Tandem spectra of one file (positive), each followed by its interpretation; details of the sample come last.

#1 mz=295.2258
57.071 42 C4H9+
67.055 40 C5H7+
71.086 42 C5H11+
81.070 40 C6H9+
95.085 55 C7H11+
97.101 43 C7H13+
107.085 54 C8H11+
121.101 49 C9H13+
135.117 44 C10H15+
277.215 100 C18H29O2+
Which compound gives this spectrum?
Composition C18H31O3+; not identified further. Retention 4.3 min.

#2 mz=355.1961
57.070 16 C4H9+
73.029 100 C3H5O2+
80.948 7
83.086 7 C6H11+
87.044 7 C4H7O2+
89.060 98 C4H9O2+
95.085 8 C7H11+
133.086 51 C6H13O3+
199.072 22
308.899 32
Which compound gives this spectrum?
Ion C15H31O9+, likely [M+H]+ of C15H30O9; structure open. Likely class: Carboxylic acids and derivatives. Retention 4.5 min.
Structure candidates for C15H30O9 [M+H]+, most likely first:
  O=COCCOCCOCCOCCOCCOCCOCCO (in silico) (0.22)
  none of these (0.78)

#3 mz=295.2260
67.055 32 C5H7+
71.086 39 C5H11+
81.070 38 C6H9+
93.070 44 C7H9+
99.080 31 C6H11O+
107.086 29 C8H11+
121.101 34 C9H13+
135.117 44 C10H15+
179.143 100 C12H19O+
277.216 45 C18H29O2+
Identity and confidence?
Ion C18H31O3+, likely [M+H]+ of C18H30O3; structure open. Retention 4.5 min.

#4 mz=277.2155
71.086 35 C5H11+
79.054 38 C6H7+
81.070 44 C6H9+
93.070 80 C7H9+
95.086 38 C7H11+
107.085 52 C8H11+
121.101 50 C9H13+
135.117 75 C10H15+
179.143 49 C12H19O+
277.215 100 precursor
Annotation?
Composition C18H29O2+; not identified further. Retention 4.5 min.

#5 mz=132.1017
69.070 4 C5H9+
86.096 100 C5H12N+
87.100 3
88.004 23
89.002 12
97.009 15
98.007 9
115.964 4
117.959 2
132.102 3 precursor
What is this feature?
Ion C6H14NO2+, likely [M+H]+ of C6H13NO2; structure open. Likely class: Carboxylic acids and derivatives. Retention 4.6 min.
Structure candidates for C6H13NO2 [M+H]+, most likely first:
  Leucine, CC(C)CC(N)C(=O)O (0.13)
  Isoleucine, CCC(C)C(N)C(=O)O (0.06)
  Norleucine, CCCCC(N)C(=O)O (0.04)
  none of these (0.77)

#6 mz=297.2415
67.055 49 C5H7+
71.086 93 C5H11+
81.070 79 C6H9+
87.044 40 C4H7O2+
95.085 75 C7H11+
99.081 94 C6H11O+
109.101 41 C8H13+
135.117 30 C10H15+
147.117 75 C11H15+
279.232 100 C18H31O2+
What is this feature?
Composition C18H33O3+; not identified further. Retention 4.7 min.

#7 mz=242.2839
57.070 39 C4H9+
62.029 1
71.086 29 C5H11+
80.948 2
85.101 13 C6H13+
131.974 1
151.106 1
177.980 2
206.158 1
242.284 100 precursor
What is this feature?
Composition C16H36N+; not identified further. Likely class: Organonitrogen compounds. Retention 4.7 min.

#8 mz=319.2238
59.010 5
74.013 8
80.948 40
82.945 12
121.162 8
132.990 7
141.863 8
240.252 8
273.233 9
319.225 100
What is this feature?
Not annotated. Retention 4.7 min.

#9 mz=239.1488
71.086 2
73.029 21 C3H5O2+
87.044 6 C4H7O2+
89.060 100 C4H9O2+
107.070 3
133.086 42 C6H13O3+
151.097 3
177.112 6 C8H17O4+
195.123 17 C8H19O5+
239.149 5 precursor
What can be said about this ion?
Composition C10H23O6+; not identified further. May be an in-source fragment. Retention 4.7 min.

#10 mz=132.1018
69.070 4 C5H9+
86.097 100 C5H12N+
87.100 4
88.004 32
89.002 18
97.010 20
98.007 11
115.964 6
117.959 3
132.102 3 precursor
Best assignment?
Ion C6H14NO2+, likely [M+H]+ of C6H13NO2; structure open. Likely class: Carboxylic acids and derivatives. Retention 4.8 min.
Structure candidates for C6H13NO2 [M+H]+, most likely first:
  Leucine, CC(C)CC(N)C(=O)O (0.13)
  Isoleucine, CCC(C)C(N)C(=O)O (0.06)
  Norleucine, CCCCC(N)C(=O)O (0.04)
  none of these (0.77)

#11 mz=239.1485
73.029 21 C3H5O2+
87.044 4 C4H7O2+
89.060 100 C4H9O2+
107.070 2
133.086 36 C6H13O3+
151.096 3
177.112 5 C8H17O4+
195.122 11 C8H19O5+
239.149 5 precursor
Identity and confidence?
Composition C10H23O6+; not identified further. Likely class: Organooxygen compounds. Retention 4.9 min.

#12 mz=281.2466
57.070 91 C4H9+
67.055 42 C5H7+
69.070 51 C5H9+
71.086 100 C5H11+
81.070 81 C6H9+
83.086 38 C6H11+
95.085 46 C7H11+
97.101 40 C7H13+
123.117 31 C9H15+
141.127 46 C9H17O+
What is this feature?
Composition C18H33O2+; not identified further. Likely class: Fatty Acyls. Retention 4.9 min.

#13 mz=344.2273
80.948 17
82.945 10
87.044 4
89.060 100 C4H9O2+ (*CCOCCO)
90.977 5
133.086 63 C6H13O3+ (*CCOCCOCCO)
177.112 15 C8H17O4+ (*CCOCCOCCOCCO)
273.234 9
291.244 4
327.201 31 C14H31O8+
Identity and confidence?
C14H30O8, seen as [M+NH4]+; assigned to heptaethylene glycol, OCCOCCOCCOCCOCCOCCOCCO. Retention 5.1 min.
Structure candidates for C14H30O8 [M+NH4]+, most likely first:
  heptaethylene glycol, OCCOCCOCCOCCOCCOCCOCCO (0.93)
  none of these (0.07)

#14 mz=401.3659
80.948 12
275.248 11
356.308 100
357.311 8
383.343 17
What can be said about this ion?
No confident match or formula. Retention 5.1 min.

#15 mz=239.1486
73.029 24 C3H5O2+
80.948 3
87.044 6 C4H7O2+
89.060 100 C4H9O2+
90.977 5
107.070 5 C4H11O3+
133.086 42 C6H13O3+
177.113 6 C8H17O4+
195.123 16 C8H19O5+
239.151 3 precursor
What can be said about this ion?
Composition C10H23O6+; not identified further. Likely class: Organooxygen compounds. May be an in-source fragment. Retention 5.1 min.

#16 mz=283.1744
73.029 23
80.948 11
87.044 12 C4H7O2+
89.060 100 C4H9O2+
133.086 53 C6H13O3+
164.931 3
177.113 10 C8H17O4+
239.148 16 C10H23O6+
242.284 11
283.174 4 precursor
Annotation?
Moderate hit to Hexaethylene glycol, OCCOCCOCCOCCOCCOCCO; C12H26O7 as [M+H]+. The formula is firmer than the structure. Retention 5.1 min.

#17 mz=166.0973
83.060 8 C4H7N2+
84.045 5 C4H6NO+
84.960 17
107.060 6 C6H7N2+
120.081 27
124.087 100 C6H10N3+
125.071 9 C6H9N2O+
125.082 8
148.087 12 C8H10N3+
166.097 39 precursor
Annotation?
Ion C8H12N3O+, likely [M+H]+ of C8H11N3O; structure open. Retention 5.2 min.

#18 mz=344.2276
80.948 26
82.945 10
89.060 100 C4H9O2+ (*CCOCCO)
90.977 12
133.086 61 C6H13O3+ (*CCOCCOCCO)
177.112 16 C8H17O4+ (*CCOCCOCCOCCO)
275.005 3
327.200 31 C14H31O8+
What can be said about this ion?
C14H30O8, seen as [M+NH4]+; assigned to heptaethylene glycol, OCCOCCOCCOCCOCCOCCOCCO. Likely class: Organooxygen compounds. Retention 5.2 min.
Structure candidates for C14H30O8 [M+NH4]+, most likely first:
  heptaethylene glycol, OCCOCCOCCOCCOCCOCCOCCO (0.93)
  none of these (0.07)

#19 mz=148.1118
80.948 3
84.044 9
87.044 4
102.055 4
105.033 3
105.070 100 C8H9+
106.073 5
123.964 6
124.968 4
148.112 17 precursor
Annotation?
Composition C10H14N+; not identified further. Retention 5.3 min.

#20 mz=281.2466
57.070 38 C4H9+
69.070 100 C5H9+
81.070 53 C6H9+
83.086 80 C6H11+
95.085 50 C7H11+
97.101 88 C7H13+
111.117 44 C8H15+
147.117 34 C11H15+
245.226 53 C18H29+
263.236 38 C18H31O+
What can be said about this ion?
Composition C18H33O2+; not identified further. Likely class: Fatty Acyls. Retention 5.4 min.

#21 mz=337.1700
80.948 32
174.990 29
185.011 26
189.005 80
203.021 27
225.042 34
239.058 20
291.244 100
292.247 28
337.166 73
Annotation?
Unknown. Retention 5.4 min.

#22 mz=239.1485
73.029 28 C3H5O2+
80.948 8
87.044 6 C4H7O2+
89.060 100 C4H9O2+
90.976 7
107.070 3
133.086 41 C6H13O3+
177.112 5 C8H17O4+
195.123 20 C8H19O5+
239.150 7 precursor
Identity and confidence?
Composition C10H23O6+; not identified further. Likely class: Organooxygen compounds. May be an in-source fragment. Retention 5.5 min.

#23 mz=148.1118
79.054 2
80.948 4
84.044 9
102.055 4
105.070 100 C8H9+
106.073 6
123.964 5
124.968 3
130.050 3
148.112 17 precursor
What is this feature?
Composition C10H14N+; not identified further. Retention 5.5 min.

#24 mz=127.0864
59.061 93 C2H7N2+
68.050 21 C4H6N+
69.034 23 C4H5O+
82.065 56 C5H8N+
85.040 48 C3H5N2O+
85.076 53 C4H9N2+
86.060 21 C4H8NO+
100.076 23 C5H10NO+
109.028 36
127.087 100 precursor
What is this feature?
Ion C6H11N2O+, likely [M+H]+ of C6H10N2O; structure open. Retention 5.6 min.
Structure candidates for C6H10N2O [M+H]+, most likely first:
  2,4-dimethyl-4,5-dihydro-1H-pyrimidin-6-one, CC1=NC(C)CC(=O)N1 (0.51)
  2,5-dimethyl-4,5-dihydro-1H-pyrimidin-6-one, CC1=NCC(C)C(=O)N1 (0.12)
  2-methyl-1,4,5,6-tetrahydro-1,3-diazepin-7-one, CC1=NCCCC(=O)N1 (0.05)
  none of these (0.32)

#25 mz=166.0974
83.060 8 C4H7N2+
84.044 5 C4H6NO+
107.060 5 C6H7N2+
120.081 17
124.087 100 C6H10N3+
125.071 8 C6H9N2O+
125.082 8
148.087 10 C8H10N3+
149.071 3
166.097 40 precursor
What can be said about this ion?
Composition C8H12N3O+; not identified further. Retention 5.6 min.

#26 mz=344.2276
80.948 28
82.945 22
87.044 3
89.060 100 C4H9O2+ (*CCOCCO)
90.977 11
105.034 3
133.086 59 C6H13O3+ (*CCOCCOCCO)
134.090 3
177.112 16 C8H17O4+ (*CCOCCOCCOCCO)
327.201 30 C14H31O8+
What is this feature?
C14H30O8, seen as [M+NH4]+; assigned to heptaethylene glycol, OCCOCCOCCOCCOCCOCCOCCO. Likely class: Organooxygen compounds. Retention 5.6 min.
Structure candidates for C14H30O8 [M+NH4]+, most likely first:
  heptaethylene glycol, OCCOCCOCCOCCOCCOCCOCCO (0.93)
  none of these (0.07)

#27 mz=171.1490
59.061 6 C2H7N2+
72.045 47 C3H6NO+
72.081 10 C4H10N+
83.086 12 C6H11+
89.071 71 C3H9N2O+
100.112 26 C6H14N+
111.091 9 C6H11N2+
112.076 4 C6H10NO+
130.061 56
171.149 100 precursor
What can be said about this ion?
Ion C9H19N2O+, likely [M+H]+ of C9H18N2O; structure open. Retention 5.6 min.

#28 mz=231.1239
82.065 5 C5H8N+
83.060 4 C4H7N2+
107.060 8 C6H7N2+
148.087 19 C8H10N3+
149.071 17 C8H9N2O+
150.065 7 C7H8N3O+
184.889 5
189.114 15 C10H13N4+
190.097 13 C10H12N3O+
231.123 100 precursor
What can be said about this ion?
Composition C12H15N4O+; not identified further. Retention 5.7 min.

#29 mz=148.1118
80.948 4
84.044 10
102.055 3
105.070 100 C8H9+
106.073 6
123.964 5
124.968 3
130.050 3
148.112 18 precursor
Best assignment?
Composition C10H14N+; not identified further. Retention 5.7 min.

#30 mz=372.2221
73.029 57 C3H5O2+
80.948 10
87.044 4
89.060 100 C4H9O2+
90.977 4
133.086 69 C6H13O3+
177.112 15 C8H17O4+
184.889 3
327.200 23 C14H31O8+
355.199 5
Which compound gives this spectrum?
Ion C15H34NO9+, likely [M+NH4]+ of C15H30O9; structure open. Likely class: Carboxylic acids and derivatives. Retention 5.8 min.
Structure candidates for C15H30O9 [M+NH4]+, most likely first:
  O=COCCOCCOCCOCCOCCOCCOCCO (in silico) (0.22)
  O=C(O)CCOCCOCCOCCOCCOCCOCCO (0.05)
  none of these (0.73)

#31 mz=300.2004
80.948 4
82.945 3
87.044 3
89.060 100 C4H9O2+ (*CCOCCO)
90.976 2
118.842 2
133.086 56 C6H13O3+ (*CCOCCOCCO)
177.112 17
184.889 15
283.174 46 C12H27O7+
Identity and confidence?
C12H26O7, seen as [M+NH4]+; assigned to Hexaethylene glycol, OCCOCCOCCOCCOCCOCCO. Retention 5.8 min.
Structure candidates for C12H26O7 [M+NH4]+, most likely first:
  Hexaethylene glycol, OCCOCCOCCOCCOCCOCCO (0.93)
  none of these (0.07)

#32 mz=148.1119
80.948 3
84.044 8
102.055 3
105.070 100 C8H9+
106.073 5
123.964 4
124.968 3
130.050 3
148.112 18 precursor
Identity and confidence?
Composition C10H14N+; not identified further. Retention 5.9 min.

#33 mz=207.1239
80.948 28
83.060 17 C4H7N2+
115.964 19
124.087 25 C6H10N3+
148.087 23 C8H10N3+
149.071 11 C8H9N2O+
165.114 100 C8H13N4+
166.098 23 C8H12N3O+
190.097 9 C10H12N3O+
207.124 33 precursor
Which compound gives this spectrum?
Composition C10H15N4O+; not identified further. Retention 5.9 min.

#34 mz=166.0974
83.060 5 C4H7N2+
84.044 7 C4H6NO+
107.060 3
120.081 11
124.087 100 C6H10N3+
125.071 10 C6H9N2O+
125.082 6
148.087 7 C8H10N3+
149.071 6 C8H9N2O+
166.097 42 precursor
What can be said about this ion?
Composition C8H12N3O+; not identified further. Retention 5.9 min.

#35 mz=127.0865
59.061 96 C2H7N2+
68.050 23 C4H6N+
69.034 32 C4H5O+
82.065 47 C5H8N+
85.040 84 C3H5N2O+
85.076 55 C4H9N2+
86.060 22 C4H8NO+
99.092 21 C5H11N2+
100.076 25 C5H10NO+
127.086 100 precursor
What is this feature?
Composition C6H11N2O+; not identified further. Retention 5.9 min.

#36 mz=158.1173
56.050 19 C3H6N+
69.070 13 C5H9+
70.065 12 C4H8N+
72.081 26 C4H10N+
86.096 46 C5H12N+
90.977 15
102.055 17 C4H8NO2+
102.091 26 C5H12NO+
112.112 100 C7H14N+
158.117 25 precursor
Annotation?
Ion C8H16NO2+, likely [M+H]+ of C8H15NO2; structure open. Likely class: Carboxylic acids and derivatives. Retention 6.0 min.

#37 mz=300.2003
80.948 3
87.044 3
89.060 100 C4H9O2+ (*CCOCCO)
133.086 48 C6H13O3+ (*CCOCCOCCO)
162.042 2
177.111 12
184.888 3
186.154 3
239.147 3
283.175 41 C12H27O7+
Annotation?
C12H26O7, seen as [M+NH4]+; assigned to Hexaethylene glycol, OCCOCCOCCOCCOCCOCCO. Likely class: Organooxygen compounds. Retention 6.0 min.
Structure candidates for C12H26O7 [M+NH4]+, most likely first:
  Hexaethylene glycol, OCCOCCOCCOCCOCCOCCO (0.94)
  none of these (0.06)

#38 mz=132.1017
69.070 5 C5H9+
86.096 100 C5H12N+
87.100 4
88.004 25
89.002 13
90.055 4
97.009 16
98.007 10
115.964 5
132.102 6 precursor
Identity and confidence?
Ion C6H14NO2+, likely [M+H]+ of C6H13NO2; structure open. Retention 6.0 min.
Structure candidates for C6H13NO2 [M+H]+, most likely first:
  Leucine, CC(C)CC(N)C(=O)O (0.13)
  Isoleucine, CCC(C)C(N)C(=O)O (0.06)
  Norleucine, CCCCC(N)C(=O)O (0.04)
  none of these (0.77)

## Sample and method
Source given for the study: environmental samples
Mass spectrometer: Q Exactive
Preparation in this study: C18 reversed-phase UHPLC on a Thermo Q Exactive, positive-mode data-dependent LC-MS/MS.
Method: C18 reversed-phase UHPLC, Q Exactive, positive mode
Dataset: EMP 500 Metabolomics
Keywords: EMP500, Earth Microbiome Project, Metabolomics
